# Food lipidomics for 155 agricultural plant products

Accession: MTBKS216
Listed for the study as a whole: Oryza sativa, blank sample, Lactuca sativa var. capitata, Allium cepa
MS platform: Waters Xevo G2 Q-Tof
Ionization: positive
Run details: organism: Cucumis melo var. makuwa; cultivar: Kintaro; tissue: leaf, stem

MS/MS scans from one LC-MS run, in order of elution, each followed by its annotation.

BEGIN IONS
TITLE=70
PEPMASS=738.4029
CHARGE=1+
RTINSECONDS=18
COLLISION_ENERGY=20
481.296 100
499.299 74
483.313 52
482.294 47
463.279 46
501.315 25
147.041 22
500.301 18
501.339 15 C27H49O8+
105.069 12 C8H9+
147.048 12
421.273 11 C28H37O3+
445.257 11 C26H37O6+
484.315 11
END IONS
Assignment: Composition C38H60NO13+; not identified further. Likely class: Steroids and steroid derivatives. Estimated probability 0.99.

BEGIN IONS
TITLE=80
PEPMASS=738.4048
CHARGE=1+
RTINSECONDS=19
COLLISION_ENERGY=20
481.294 100 C30H41O5+
499.299 75
483.308 55 C30H43O5+
501.321 52 C30H45O6+
482.298 38
463.284 35
445.269 17
500.301 16
484.301 13 C29H42NO5+
465.314 12
500.325 11 C26H46NO8+
465.290 11
484.322 11 C26H46NO7+
337.076 10 C12H17O11+
END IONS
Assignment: Composition C38H60NO13+; not identified further. Likely class: Steroids and steroid derivatives. Estimated probability 0.99.

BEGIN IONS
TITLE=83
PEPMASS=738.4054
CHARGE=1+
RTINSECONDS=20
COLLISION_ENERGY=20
481.293 100 C30H41O5+
499.304 69 C30H43O6+
483.312 56
501.319 38 C30H45O6+
463.281 36
500.308 36 C22H46NO11+
482.290 14 C29H40NO5+
464.288 13 C22H42NO9+
429.278 12
482.314 11 C26H44NO7+
189.127 9 C13H17O+
502.319 8
421.269 8
161.097 8 C11H13O+
END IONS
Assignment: Composition C38H60NO13+; not identified further. Estimated probability 0.99.

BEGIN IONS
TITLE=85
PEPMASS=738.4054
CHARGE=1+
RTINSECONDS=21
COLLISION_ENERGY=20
481.296 100
499.305 74 C30H43O6+
501.320 44 C30H45O6+
482.302 30
483.317 30 C23H47O10+
500.308 28
463.285 21
465.300 20 C30H41O4+
483.297 19 C26H43O8+
161.092 13
482.259 11 C21H40NO11+
502.320 11
464.287 10
147.044 9 C9H7O2+
END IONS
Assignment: Composition C38H60NO13+; not identified further. Likely class: Steroids and steroid derivatives. Estimated probability 0.99.

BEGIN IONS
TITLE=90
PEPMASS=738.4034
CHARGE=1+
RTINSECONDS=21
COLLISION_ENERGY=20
481.296 100
499.307 74
483.309 54 C30H43O5+
501.316 41
500.310 21
463.277 18
482.293 17
465.295 17 C30H41O4+
463.295 13
484.316 13 C22H46NO10+
482.314 13 C26H44NO7+
445.275 11
241.156 10
137.098 10
END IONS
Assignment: Composition C38H60NO13+; not identified further. Estimated probability 0.99.
